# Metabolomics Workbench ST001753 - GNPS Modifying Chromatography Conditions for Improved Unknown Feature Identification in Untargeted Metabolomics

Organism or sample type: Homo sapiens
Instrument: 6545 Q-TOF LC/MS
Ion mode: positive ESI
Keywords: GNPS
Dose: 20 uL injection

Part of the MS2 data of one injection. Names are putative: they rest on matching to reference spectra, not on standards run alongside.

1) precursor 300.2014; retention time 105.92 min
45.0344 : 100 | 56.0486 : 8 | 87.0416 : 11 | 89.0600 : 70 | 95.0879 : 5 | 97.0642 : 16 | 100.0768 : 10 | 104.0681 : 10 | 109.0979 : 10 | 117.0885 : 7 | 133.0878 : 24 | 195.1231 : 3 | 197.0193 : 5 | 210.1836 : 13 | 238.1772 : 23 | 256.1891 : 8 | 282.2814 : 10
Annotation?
Ion formula C12H30NO7+; adduct and structure open.
Peak formulas, by exact mass: 97.0642 C6H9O+; 89.0600 C4H9O2+; 45.0344 C2H5O+

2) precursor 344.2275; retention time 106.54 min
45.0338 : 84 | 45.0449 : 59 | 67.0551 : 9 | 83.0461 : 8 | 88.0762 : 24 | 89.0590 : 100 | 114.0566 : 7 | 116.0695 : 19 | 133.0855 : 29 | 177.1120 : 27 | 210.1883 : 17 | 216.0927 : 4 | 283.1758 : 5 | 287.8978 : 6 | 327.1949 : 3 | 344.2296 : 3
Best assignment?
Ion formula C14H34NO8+; adduct and structure open. Likely class: Organooxygen compounds.
Peak formulas, by exact mass: 344.2296 C14H34NO8+ (precursor); 283.1758 C12H27O7+ (C2H7NO lost); 177.1120 C8H17O4+ (C6H17NO4 lost); 133.0855 C6H13O3+; 89.0590 C4H9O2+; 67.0551 C5H7+; 45.0338 C2H5O+

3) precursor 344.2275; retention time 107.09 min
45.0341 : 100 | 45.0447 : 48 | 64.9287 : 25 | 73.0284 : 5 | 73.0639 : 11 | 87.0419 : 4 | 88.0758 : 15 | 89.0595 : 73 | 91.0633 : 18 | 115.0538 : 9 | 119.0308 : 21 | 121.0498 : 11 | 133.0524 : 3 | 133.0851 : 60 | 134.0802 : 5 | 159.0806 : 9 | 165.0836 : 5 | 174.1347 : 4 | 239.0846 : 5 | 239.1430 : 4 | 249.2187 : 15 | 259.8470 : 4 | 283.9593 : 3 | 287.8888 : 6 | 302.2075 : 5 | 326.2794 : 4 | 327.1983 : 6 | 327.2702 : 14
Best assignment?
heptaethylene glycol, OCCOCCOCCOCCOCCOCCOCCO; C14H30O8, [M+NH4]+. No standard was run. Likely class: Organooxygen compounds.
Chance of each structure for C14H30O8 [M+NH4]+: 0.91 heptaethylene glycol, OCCOCCOCCOCCOCCOCCOCCO; 0.09 other
Peak formulas, by exact mass: 159.0806 C11H11O+ (C3H23NO7 lost); 133.0851 C6H13O3+; 121.0498 C4H9O4+; 115.0538 C9H7+; 89.0595 C4H9O2+; 73.0639 C4H9O+; 73.0284 C3H5O2+; 45.0341 C2H5O+

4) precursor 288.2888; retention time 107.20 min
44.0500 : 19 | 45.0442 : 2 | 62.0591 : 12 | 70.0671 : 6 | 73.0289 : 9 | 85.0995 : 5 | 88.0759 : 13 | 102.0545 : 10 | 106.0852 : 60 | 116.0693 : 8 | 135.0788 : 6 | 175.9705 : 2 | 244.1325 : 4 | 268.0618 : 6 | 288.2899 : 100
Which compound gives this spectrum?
Ion formula C17H38NO2+; adduct and structure open. Likely class: Fatty Acyls.
Chance of each structure for C17H34O2 [M+NH4]+: 0.30 FA 17:0, CCCCCCCCCCCCCCCCC(=O)O; 0.70 other
Peak formulas, by exact mass: 288.2899 C17H38NO2+ (precursor); 106.0852 C4H12NO2+ (C13H26 lost); 88.0759 C4H10NO+; 73.0289 C3H5O2+; 62.0591 C2H8NO+; 44.0500 C2H6N+

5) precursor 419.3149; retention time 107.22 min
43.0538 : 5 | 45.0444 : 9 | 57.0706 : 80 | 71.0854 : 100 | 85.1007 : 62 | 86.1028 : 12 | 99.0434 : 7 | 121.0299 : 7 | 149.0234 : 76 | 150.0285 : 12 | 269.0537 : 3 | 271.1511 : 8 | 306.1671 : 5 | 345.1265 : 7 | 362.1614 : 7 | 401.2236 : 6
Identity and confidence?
Neutral formula C26H42O4 ([M+H]+); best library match Diisononyl phthalate, SMILES CC(C)CCCCCCOC(=O)c1ccccc1C(=O)OCCCCCCC(C)C. The isomer Maxacalcitol (C=C1C(=CC=C2CCCC3(C)C2CCC3C(C)OCCC(C)(C)O)CC(O)CC1O) fits about as well. (Benzenoids > Benzene and substituted derivatives).
Peak formulas, by exact mass: 149.0234 C8H5O3+; 85.1007 C6H13+; 71.0854 C5H11+; 57.0706 C4H9+

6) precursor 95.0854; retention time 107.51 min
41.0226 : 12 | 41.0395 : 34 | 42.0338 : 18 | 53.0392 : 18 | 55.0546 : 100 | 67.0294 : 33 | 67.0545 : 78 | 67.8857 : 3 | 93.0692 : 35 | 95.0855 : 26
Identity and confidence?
Ion formula C7H11+; adduct and structure open.
Peak formulas, by exact mass: 95.0855 C7H11+ (precursor); 67.0545 C5H7+ (C2H4 lost); 55.0546 C4H7+ (C3H4 lost); 53.0392 C4H5+ (C3H6 lost); 41.0395 C3H5+ (C4H6 lost)

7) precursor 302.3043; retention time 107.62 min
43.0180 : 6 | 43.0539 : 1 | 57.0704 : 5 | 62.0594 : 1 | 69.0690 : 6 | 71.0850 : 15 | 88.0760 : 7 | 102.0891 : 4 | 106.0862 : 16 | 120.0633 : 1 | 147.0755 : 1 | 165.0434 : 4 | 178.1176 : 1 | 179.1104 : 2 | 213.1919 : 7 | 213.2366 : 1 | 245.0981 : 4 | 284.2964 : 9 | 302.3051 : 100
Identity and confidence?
Likely formula C18H39NO2 ([M+H]+, ion C18H40NO2+).
Chance of each structure: 0.36 2,2'-(Tetradecylimino)diethanol, CCCCCCCCCCCCCCN(CCO)CCO as [M+H]+; 0.35 stearic acid, CCCCCCCCCCCCCCCCCC(=O)O as [M+NH4]+; 0.29 other
Peak formulas, by exact mass: 302.3051 C18H40NO2+ (precursor); 106.0862 C4H12NO2+ (C14H28 lost); 88.0760 C4H10NO+; 71.0850 C5H11+; 69.0690 C5H9+; 62.0594 C2H8NO+; 57.0704 C4H9+; 43.0539 C3H7+; 43.0180 C2H3O+

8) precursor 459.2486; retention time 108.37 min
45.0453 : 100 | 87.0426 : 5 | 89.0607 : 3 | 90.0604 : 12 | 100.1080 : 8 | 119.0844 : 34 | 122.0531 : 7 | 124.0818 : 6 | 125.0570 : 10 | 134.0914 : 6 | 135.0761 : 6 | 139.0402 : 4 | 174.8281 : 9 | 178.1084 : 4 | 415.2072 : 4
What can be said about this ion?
Unassigned.

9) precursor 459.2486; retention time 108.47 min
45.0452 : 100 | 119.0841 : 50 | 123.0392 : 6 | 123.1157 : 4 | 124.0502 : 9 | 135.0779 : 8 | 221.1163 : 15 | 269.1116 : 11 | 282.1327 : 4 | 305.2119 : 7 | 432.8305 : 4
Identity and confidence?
Unknown.

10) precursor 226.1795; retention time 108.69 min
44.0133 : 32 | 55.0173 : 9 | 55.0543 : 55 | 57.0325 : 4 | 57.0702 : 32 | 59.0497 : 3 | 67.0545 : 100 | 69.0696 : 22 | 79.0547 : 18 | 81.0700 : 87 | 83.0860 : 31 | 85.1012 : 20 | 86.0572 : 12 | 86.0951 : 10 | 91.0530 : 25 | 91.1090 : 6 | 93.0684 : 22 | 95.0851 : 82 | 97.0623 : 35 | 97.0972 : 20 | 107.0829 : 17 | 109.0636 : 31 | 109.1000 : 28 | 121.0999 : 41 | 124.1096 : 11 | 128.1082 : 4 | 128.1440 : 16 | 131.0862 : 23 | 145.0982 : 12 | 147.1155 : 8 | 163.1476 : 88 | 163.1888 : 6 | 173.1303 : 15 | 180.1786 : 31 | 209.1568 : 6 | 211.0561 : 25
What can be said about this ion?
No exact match. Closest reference: FA 13:1;O2 ([M+H-H2O]+ 227.1642), shifted by -0.9840 (+HN -O). (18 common, 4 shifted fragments) Ion formula C13H24NO2+. The link is tentative.
Peak formulas, by exact mass: 163.1476 C12H19+ (CH5NO2 lost); 95.0851 C7H11+ (C6H13NO2 lost); 85.1012 C6H13+ (C7H11NO2 lost); 83.0860 C6H11+ (C7H13NO2 lost); 81.0700 C6H9+ (C7H15NO2 lost); 79.0547 C6H7+ (C7H17NO2 lost); 69.0696 C5H9+ (C8H15NO2 lost); 67.0545 C5H7+ (C8H17NO2 lost); 57.0702 C4H9+ (C9H15NO2 lost); 57.0325 C3H5O+ (C10H19NO lost); 55.0543 C4H7+ (C9H17NO2 lost); 55.0173 C3H3O+ (C10H21NO lost)

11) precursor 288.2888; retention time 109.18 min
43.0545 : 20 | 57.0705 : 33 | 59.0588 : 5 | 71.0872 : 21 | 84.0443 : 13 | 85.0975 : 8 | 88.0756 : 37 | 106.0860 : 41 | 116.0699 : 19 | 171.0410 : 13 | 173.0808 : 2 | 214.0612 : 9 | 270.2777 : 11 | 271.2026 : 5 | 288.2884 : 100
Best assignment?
Ion formula C17H38NO2+; adduct and structure open.
Peak formulas, by exact mass: 288.2884 C17H38NO2+ (precursor); 270.2777 C17H36NO+ (H2O lost); 57.0705 C4H9+; 43.0545 C3H7+

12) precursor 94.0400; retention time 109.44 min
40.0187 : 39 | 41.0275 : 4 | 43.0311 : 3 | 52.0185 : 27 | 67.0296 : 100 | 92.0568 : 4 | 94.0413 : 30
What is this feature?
Likely formula C4H3N3 ([M+H]+, ion C4H4N3+).
Chance of each structure for C4H3N3 [M+H]+: 0.08 1H-imidazole-5-carbonitrile, N#Cc1cnc[nH]1; 0.07 2-(aminomethylidene)propanedinitrile, N#CC(C#N)=CN; 0.85 other
Peak formulas, by exact mass: 67.0296 C3H3N2+ (HCN lost); 52.0185 C3H2N+ (CH2N2 lost); 40.0187 C2H2N+ (C2H2N2 lost)

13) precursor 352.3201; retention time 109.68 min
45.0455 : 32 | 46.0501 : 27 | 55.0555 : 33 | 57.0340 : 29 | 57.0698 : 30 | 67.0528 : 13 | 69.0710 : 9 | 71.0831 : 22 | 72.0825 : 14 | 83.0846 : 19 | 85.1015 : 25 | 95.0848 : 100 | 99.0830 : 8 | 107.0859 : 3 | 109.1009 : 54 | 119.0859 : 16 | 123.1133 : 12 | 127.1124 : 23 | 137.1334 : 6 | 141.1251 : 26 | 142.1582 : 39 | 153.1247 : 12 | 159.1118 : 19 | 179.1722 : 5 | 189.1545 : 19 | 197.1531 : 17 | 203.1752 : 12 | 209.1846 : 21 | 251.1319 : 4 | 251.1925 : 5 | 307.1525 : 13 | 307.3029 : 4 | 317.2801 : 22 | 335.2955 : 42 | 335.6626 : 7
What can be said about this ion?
Ion formula C22H42NO2+; adduct and structure open.
Peak formulas, by exact mass: 335.2955 C22H39O2+ (NH3 lost); 197.1531 C12H21O2+ (C10H21N lost); 142.1582 C9H20N+; 137.1334 C10H17+; 127.1124 C8H15O+; 119.0859 C9H11+; 109.1009 C8H13+; 95.0848 C7H11+; 85.1015 C6H13+; 83.0846 C6H11+; 57.0698 C4H9+; 57.0340 C3H5O+

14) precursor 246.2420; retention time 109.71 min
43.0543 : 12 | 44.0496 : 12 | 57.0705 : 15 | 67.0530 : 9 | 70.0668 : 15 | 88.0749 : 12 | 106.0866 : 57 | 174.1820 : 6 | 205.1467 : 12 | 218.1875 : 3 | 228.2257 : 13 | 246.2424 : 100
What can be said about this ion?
Likely formula C14H31NO2 ([M+H]+, ion C14H32NO2+).
Chance of each structure: 0.34 2-[decyl(2-hydroxyethyl)amino]ethanol, CCCCCCCCCCN(CCO)CCO as [M+H]+; 0.08 Myristic acid, CCCCCCCCCCCCCC(=O)O as [M+NH4]+; 0.58 other
Peak formulas, by exact mass: 246.2424 C14H32NO2+ (precursor); 106.0866 C4H12NO2+ (C10H20 lost); 88.0749 C4H10NO+ (C10H22O lost); 57.0705 C4H9+ (C10H23NO2 lost); 44.0496 C2H6N+; 43.0543 C3H7+

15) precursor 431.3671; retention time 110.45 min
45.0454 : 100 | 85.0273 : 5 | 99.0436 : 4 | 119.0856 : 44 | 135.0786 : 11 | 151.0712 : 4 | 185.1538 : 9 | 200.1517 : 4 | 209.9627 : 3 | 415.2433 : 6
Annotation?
Unknown.

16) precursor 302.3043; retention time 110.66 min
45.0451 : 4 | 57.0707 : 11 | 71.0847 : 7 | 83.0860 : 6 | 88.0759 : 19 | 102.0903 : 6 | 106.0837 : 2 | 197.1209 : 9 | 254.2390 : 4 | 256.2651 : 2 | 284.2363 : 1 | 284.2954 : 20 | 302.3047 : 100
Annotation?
Ion formula C18H40NO2+; adduct and structure open.
Chance of each structure: 0.30 stearic acid, CCCCCCCCCCCCCCCCCC(=O)O as [M+NH4]+; 0.12 2,2'-(Tetradecylimino)diethanol, CCCCCCCCCCCCCCN(CCO)CCO as [M+H]+; 0.58 other
Peak formulas, by exact mass: 302.3047 C18H40NO2+ (precursor); 284.2954 C18H38NO+ (H2O lost); 102.0903 C5H12NO+; 88.0759 C4H10NO+; 83.0860 C6H11+; 71.0847 C5H11+; 57.0707 C4H9+

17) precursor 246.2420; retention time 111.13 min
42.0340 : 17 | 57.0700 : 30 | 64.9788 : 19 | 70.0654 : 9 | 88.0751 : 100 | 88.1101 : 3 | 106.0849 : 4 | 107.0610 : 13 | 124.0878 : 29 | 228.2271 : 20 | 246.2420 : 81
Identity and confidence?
Ion formula C14H32NO2+; adduct and structure open. Likely class: Fatty Acyls.
Peak formulas, by exact mass: 246.2420 C14H32NO2+ (precursor); 57.0700 C4H9+ (C10H23NO2 lost)

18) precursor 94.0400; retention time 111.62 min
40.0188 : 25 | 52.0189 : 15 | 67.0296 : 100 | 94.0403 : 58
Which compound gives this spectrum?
Likely formula C4H3N3 ([M+H]+, ion C4H4N3+).
Chance of each structure for C4H3N3 [M+H]+: 0.08 1H-imidazole-5-carbonitrile, N#Cc1cnc[nH]1; 0.07 2-(aminomethylidene)propanedinitrile, N#CC(C#N)=CN; 0.85 other
Peak formulas, by exact mass: 94.0403 C4H4N3+ (precursor); 67.0296 C3H3N2+ (HCN lost); 52.0189 C3H2N+ (CH2N2 lost); 40.0188 C2H2N+ (C2H2N2 lost)
